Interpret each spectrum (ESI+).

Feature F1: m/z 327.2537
{"mz": [79.0539, 81.0702, 83.0863, 91.0539, 93.0704, 95.0855, 96.0912, 97.1020, 105.0696, 107.0858, 108.0902, 109.1012, 111.1155, 121.1014, 123.1168, 135.1165, 137.1300, 147.1189, 149.1330, 163.1483, 175.1468, 189.1691, 231.2122, 249.2208, 267.2319, 291.2319, 309.2417, 310.2527], "i": [20, 82, 19, 13, 38, 100, 6, 7, 9, 41, 5, 52, 5, 40, 10, 50, 6, 11, 28, 11, 10, 6, 16, 28, 8, 19, 19, 6], "ion": ["C6H7+", "C6H9+", "C6H11+", "C7H7+", "C7H9+", "C7H11+", "", "C7H13+", "C8H9+", "C8H11+", "", "C8H13+", "", "C9H13+", "C9H15+", "C10H15+ (C9H20O4 lost)", "", "", "C11H17+ (C8H18O4 lost)", "C12H19+ (C7H16O4 lost)", "", "", "", "C17H29O+ (C2H6O3 lost)", "C17H31O2+ (C2H4O2 lost)", "C19H31O2+ (2 H2O lost)", "", ""]}
Identity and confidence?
Ion C19H35O4+, likely [M+H]+ of C19H34O4; structure open. Confidence 0.82. Elutes at 5.7 min.
Chance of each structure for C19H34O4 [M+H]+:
0.30 Avocadyne Acetate, C#CCCCCCCCCCCCC(O)CC(O)COC(C)=O
0.05 1,2-dihydroxyheptadec-16-yn-4-yl acetate, C#CCCCCCCCCCCCC(CC(O)CO)OC(C)=O
0.65 none of these

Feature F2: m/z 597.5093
{"mz": [83.0856, 97.1014, 109.1014, 111.1172, 119.0861, 121.1010, 125.1325, 133.1005, 139.1497, 147.1179, 149.1329, 161.1333, 165.1284, 169.1228, 175.1479, 179.1433, 185.1541, 193.1603, 197.1531, 199.1717, 211.1694, 225.1855, 245.2266, 246.2292, 263.2372, 264.2403, 281.2483, 282.2520], "i": [13, 21, 6, 18, 6, 6, 15, 8, 9, 7, 6, 9, 11, 8, 7, 9, 6, 9, 6, 7, 10, 7, 30, 6, 89, 17, 100, 18], "ion": ["C6H11+", "C7H13+", "C8H13+", "C8H15+", "C9H11+", "C9H13+", "C9H17+", "C10H13+", "", "C11H15+", "C11H17+", "C12H17+", "C11H17O+", "C10H17O2+", "C13H19+", "C12H19O+", "C11H21O2+", "", "C12H21O2+", "", "C13H23O2+", "C14H25O2+", "C18H29+", "", "C18H31O+", "", "C18H33O2+", ""]}
Annotation?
Composition C36H69O6+; not identified further. Confidence 0.99. Elutes at 6.0 min.

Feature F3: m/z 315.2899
{"mz": [79.0545, 81.0699, 83.0859, 85.1022, 93.0702, 95.0855, 96.0891, 97.1002, 101.0604, 109.1013, 111.1187, 121.1013, 122.1070, 123.1164, 135.1158, 136.1206, 137.1337, 149.1323, 151.1492, 163.1500, 191.1825, 205.1952, 261.2579, 262.2634, 279.2661, 280.2710, 297.2812, 298.2834], "i": [7, 55, 21, 6, 7, 100, 8, 11, 8, 64, 11, 35, 12, 30, 33, 12, 22, 21, 8, 6, 8, 6, 63, 16, 18, 9, 31, 10], "ion": ["C6H7+", "C6H9+", "C6H11+", "C6H13+", "C7H9+", "C7H11+", "", "", "C5H9O2+", "C8H13+", "", "C9H13+ (C10H26O3 lost)", "", "C9H15+ (C10H24O3 lost)", "", "", "C10H17+ (C9H22O3 lost)", "C11H17+ (C8H22O3 lost)", "C11H19+ (C8H20O3 lost)", "", "", "", "C19H33+ (3 H2O lost)", "", "", "", "", ""]}
Annotation?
Ion C19H39O3+, likely [M+H]+ of C19H38O3; structure open. Confidence 0.91. Elutes at 6.5 min.

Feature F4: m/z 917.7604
{"mz": [133.0979, 135.1139, 161.1322, 163.1498, 175.1484, 177.1662, 187.1492, 189.1645, 191.1815, 201.1638, 203.1812, 207.1746, 215.1817, 217.1989, 221.1918, 227.2005, 229.1964, 233.1915, 247.2081, 383.3302, 411.3607, 423.3622, 424.3663, 441.3735, 442.3769, 443.3812, 914.5696, 917.7548], "i": [7, 7, 9, 6, 7, 5, 6, 15, 6, 7, 13, 8, 8, 7, 11, 9, 7, 10, 8, 5, 6, 50, 13, 100, 37, 6, 5, 22], "ion": ["", "", "C12H17+", "", "C13H19+", "", "C14H19+", "C14H21+", "", "C15H21+", "", "C14H23O+", "", "", "", "C14H27O2+", "C17H25+", "", "", "", "", "C30H47O+", "", "C30H49O2+", "", "", "", "C60H101O6+ precursor"]}
Annotation?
Composition C60H101O6+; not identified further. Confidence 0.97. Elutes at 6.5 min.

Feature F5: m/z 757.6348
{"mz": [133.1003, 135.1149, 141.1284, 161.1362, 163.1462, 175.1478, 177.1637, 195.1749, 201.1655, 203.1804, 215.1785, 217.1969, 219.1764, 227.1985, 245.2279, 247.2072, 263.2362, 281.2490, 299.2593, 300.2614, 325.2761, 423.3622, 424.3731, 441.3735, 442.3772, 754.4098, 755.4320, 755.4629], "i": [3, 4, 5, 3, 4, 4, 4, 3, 3, 6, 4, 3, 4, 8, 3, 4, 5, 5, 100, 15, 5, 11, 3, 30, 7, 5, 3, 4], "ion": ["", "", "C9H17O+", "", "", "", "", "", "", "C15H23+", "", "", "", "", "", "", "", "C18H33O2+", "C18H35O3+", "", "", "C30H47O+", "", "C30H49O2+", "", "", "", ""]}
Which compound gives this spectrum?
Composition C48H85O6+; not identified further. Confidence 0.92. Elutes at 6.6 min.

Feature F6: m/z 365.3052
{"mz": [81.0702, 83.0859, 93.0653, 95.0865, 97.1013, 107.0863, 109.0865, 109.1007, 110.1044, 111.1147, 119.0831, 121.1010, 123.1176, 133.1025, 135.1162, 137.1317, 147.1173, 149.1323, 151.1494, 163.1492, 165.1669, 175.1494, 205.1954, 231.2230, 245.2353, 287.2732, 305.2868, 347.2907], "i": [59, 37, 9, 100, 20, 37, 9, 26, 10, 13, 9, 72, 29, 25, 55, 11, 17, 23, 22, 14, 10, 18, 19, 9, 14, 53, 56, 10], "ion": ["C6H9+", "C6H11+", "", "C7H11+", "C7H13+", "C8H11+", "", "C8H13+", "", "", "", "C9H13+", "C9H15+", "", "C10H15+", "", "C11H15+", "C11H17+", "C11H19+", "C12H19+", "", "C13H19+ (C10H22O3 lost)", "C15H25+ (C8H16O3 lost)", "", "", "C21H35+ (C2H6O3 lost)", "", ""]}
What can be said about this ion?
Composition C23H41O3+; not identified further. Confidence 1.00. Elutes at 7.2 min.

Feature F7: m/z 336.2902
{"mz": [81.0695, 95.0849, 109.1010, 154.1232, 155.1274, 165.1640, 183.1758, 336.2890], "i": [2, 10, 4, 100, 8, 2, 7, 16], "ion": ["", "C7H11+", "C8H13+", "C9H16NO+ (C12H22O lost)", "", "", "", "C21H38NO2+ precursor"]}
What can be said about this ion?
Composition C21H38NO2+; not identified further. Confidence 1.00. Elutes at 7.2 min.

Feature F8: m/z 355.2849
{"mz": [81.0723, 85.0289, 87.0447, 91.0535, 93.0685, 95.0206, 95.0496, 95.0842, 97.1013, 99.0796, 109.0647, 109.1021, 113.0599, 114.0580, 123.1168, 136.1218, 137.0990, 138.1371, 151.1498, 201.1717, 219.1164, 259.2443, 277.2530, 278.2578, 295.2633, 296.2646, 297.2731, 339.1854], "i": [3, 3, 3, 2, 3, 2, 39, 7, 4, 3, 3, 5, 64, 4, 10, 3, 2, 2, 2, 2, 2, 2, 100, 29, 95, 19, 3, 4], "ion": ["", "", "", "", "", "", "C6H7O+", "", "C7H13+", "", "", "C8H13+", "C6H9O2+", "", "C9H15+", "", "", "", "", "", "", "", "C19H33O+ (C2H6O3 lost)", "", "C19H35O2+ (C2H4O2 lost)", "", "", ""]}
What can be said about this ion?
Ion C21H39O4+, likely [M+H]+ of C21H38O4; structure open. Confidence 0.96. Elutes at 7.4 min.
Chance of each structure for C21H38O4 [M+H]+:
0.45 Persenone B, CCCCCCCCCCCCCC=CC(=O)CC(O)COC(C)=O
0.03 C=CCCCCCCCC(O)C1CC(OC(C)=O)C(CCCCC)O1
0.52 none of these

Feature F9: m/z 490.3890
{"mz": [95.0851, 121.0989, 123.1173, 135.1188, 137.0935, 154.0129, 154.1230, 155.1278, 157.1051, 172.1340, 173.1387, 180.1350, 193.1621, 244.1350, 258.1474, 299.2400, 301.2533, 316.2682, 319.2607, 424.3604, 442.3690, 452.3497, 453.3552, 470.3627, 471.3686, 472.3759, 488.3664, 490.3908], "i": [5, 3, 4, 3, 2, 2, 100, 15, 4, 10, 4, 3, 2, 3, 3, 4, 5, 2, 3, 12, 4, 17, 14, 15, 5, 5, 10, 41], "ion": ["C7H11+", "", "C9H15+", "", "", "", "C9H16NO+", "", "", "C9H18NO2+", "", "", "", "", "", "", "C21H33O+ (C9H19NO3 lost)", "", "", "", "C29H48NO2+ (CH4O2 lost)", "", "", "", "", "", "", "C30H52NO4+ precursor"]}
Identity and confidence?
Composition C30H52NO4+; not identified further. Confidence 0.93. Elutes at 7.6 min.
Chance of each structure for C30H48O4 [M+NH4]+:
0.07 Maslinic acid, CC1(C)CCC2(C(=O)O)CCC3(C)C(=CCC4C5(C)CC(O)C(O)C(C)(C)C5CCC43C)C2C1
0.04 Echinocystic acid, CC1(C)CCC2(C(=O)O)C(O)CC3(C)C(=CCC4C5(C)CCC(O)C(C)(C)C5CCC43C)C2C1
0.89 none of these

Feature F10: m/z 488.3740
{"mz": [93.0712, 107.0873, 121.1003, 124.0840, 135.1142, 137.0977, 154.1231, 172.1357, 188.1164, 218.1573, 222.1509, 223.2554, 246.1501, 259.1472, 272.2041, 291.2795, 424.3570, 425.3660, 442.3699, 452.2718, 452.3525, 453.3489, 454.3530, 470.3652, 472.3452, 472.3896, 482.2877, 488.3722], "i": [6, 5, 8, 5, 6, 12, 100, 11, 6, 5, 5, 6, 9, 6, 7, 6, 32, 11, 14, 7, 44, 16, 12, 29, 6, 7, 6, 27], "ion": ["", "", "", "", "", "", "C9H16NO+", "", "", "", "", "", "C15H20NO2+", "", "", "", "C29H46NO+ (CH2O2 + H2O lost)", "C29H47NO+•", "C29H48NO2+ (CH2O2 lost)", "", "C30H46NO2+ (2 H2O lost)", "", "", "C30H48NO3+ (H2O lost)", "", "", "", "C30H50NO4+ precursor"]}
Best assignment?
Composition C30H50NO4+; not identified further. Confidence 1.00. Elutes at 7.6 min.

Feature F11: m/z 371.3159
{"mz": [81.0696, 83.0856, 85.1012, 89.0596, 95.0857, 97.1021, 109.1005, 111.1168, 121.1010, 125.0964, 135.1171, 139.1112, 143.1081, 149.1324, 153.1281, 157.1234, 163.1480, 167.1436, 177.1639, 181.1600, 185.1532, 191.1800, 213.1864, 247.2423, 265.2532, 266.2561, 283.2646, 335.2936], "i": [9, 10, 8, 16, 9, 13, 6, 7, 9, 5, 11, 7, 7, 8, 8, 5, 9, 7, 5, 8, 5, 5, 5, 25, 100, 18, 29, 8], "ion": ["C6H9+", "C6H11+", "C6H13+", "", "C7H11+", "C7H13+", "C8H13+", "C8H15+", "C9H13+", "C8H13O+", "C10H15+", "C9H15O+", "", "C11H17+", "C10H17O+", "C9H17O2+", "C12H19+", "C11H19O+", "C13H21+ (C9H22O4 lost)", "C12H21O+ (C10H22O3 lost)", "C11H21O2+ (C11H22O2 lost)", "C14H23+ (C8H20O4 lost)", "", "", "C18H33O+ (C4H10O3 lost)", "", "C18H35O2+ (C4H8O2 lost)", ""]}
What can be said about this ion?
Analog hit: MG 18:1 | [M+H]+ | delta +14.0157 | +CH2. So [M+H]+ of C22H42O4. Probably one more CH2 (methylated form or homolog); the site is not known. Treat the relationship as a lead only. Elutes at 7.8 min.

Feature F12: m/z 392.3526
{"mz": [81.0698, 89.0581, 138.1307, 139.1279, 139.1466, 147.0314, 154.1233, 155.1038, 155.1250, 156.1360, 166.1220, 168.1396, 171.0644, 176.9962, 186.1458, 192.1339, 194.1561, 199.1696, 208.1660, 217.1257, 226.0435, 237.1085, 265.2563, 319.2591, 375.3230, 390.2567, 390.3169, 392.3536], "i": [1, 2, 1, 1, 1, 2, 18, 1, 6, 1, 1, 1, 1, 1, 1, 1, 1, 1, 1, 1, 1, 1, 1, 1, 1, 1, 1, 100], "ion": ["C6H9+", "", "", "", "", "", "C9H16NO+", "", "", "", "C10H16NO+", "C10H18NO+", "", "", "", "", "", "C12H23O2+ (C13H23N lost)", "", "", "", "", "", "", "", "", "", "C25H46NO2+ precursor"]}
Identity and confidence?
Composition C25H46NO2+; not identified further. Confidence 0.92. Elutes at 8.2 min.

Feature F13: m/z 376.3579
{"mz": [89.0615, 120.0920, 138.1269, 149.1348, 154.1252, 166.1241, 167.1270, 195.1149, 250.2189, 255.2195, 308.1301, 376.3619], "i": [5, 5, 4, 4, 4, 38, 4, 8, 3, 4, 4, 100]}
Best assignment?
No annotation. Elutes at 9.3 min.

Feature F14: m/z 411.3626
{"mz": [79.0536, 83.0862, 97.0641, 97.1021, 109.0655, 121.1016, 123.0799, 145.1010, 147.1136, 151.0779, 152.1460, 175.1530, 187.1453, 190.1648, 199.1492, 226.1741, 227.1842, 231.1758, 249.0807, 257.1876, 269.1986, 273.2158, 274.2417, 299.2349, 313.2501, 393.3534, 409.2509, 411.3615], "i": [3, 3, 12, 4, 36, 4, 4, 5, 4, 3, 2, 5, 2, 4, 3, 2, 3, 3, 2, 2, 3, 3, 2, 3, 4, 3, 2, 100], "ion": ["C6H7+", "C6H11+", "C6H9O+", "C7H13+", "C7H9O+", "C9H13+", "C8H11O+", "C11H13+", "", "", "", "", "", "", "C15H19+", "", "", "C16H23O+ (C13H24 lost)", "", "", "", "", "", "", "", "C29H45+ (H2O lost)", "", "C29H47O+ precursor"]}
What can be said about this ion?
Composition C29H47O+; not identified further. Confidence 0.97. Elutes at 9.4 min.
Chance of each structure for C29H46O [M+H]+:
0.07 C=C(C)C(C)(C)CCC(C)C1CCC2C3CCC4=CC(=O)CCC4(C)C3CCC12C
0.06 C=C(CCC(C)C1CCC2C3CCC4=CC(=O)CCC4(C)C3CCC12C)C(C)(C)C
0.06 CC(C)=C(C)CCC(C)C1CCC2C3C(C)CC4=CC(=O)CCC4(C)C3CCC12C
0.06 CC=C(CCC(C)C1CCC2C3CCC4=CC(=O)CCC4(C)C3CCC12C)C(C)C
0.04 C=C(CCC(C)C1CCC2C3CCC4=CC(=O)CCC4(C)C3CCC12C)C(C)CC
0.71 none of these

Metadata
Organism: Homo sapiens
Acquired on: maXis impact HD
Study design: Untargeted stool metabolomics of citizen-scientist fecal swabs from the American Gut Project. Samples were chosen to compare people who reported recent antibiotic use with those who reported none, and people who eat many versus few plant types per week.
Extract: 90% ethanol-water
Material: stool (fecal swab)
Method: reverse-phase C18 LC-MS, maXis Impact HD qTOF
Title: American Gut Phase 1 - Metabolomics
Keywords: human, stool, fecal, metabolome
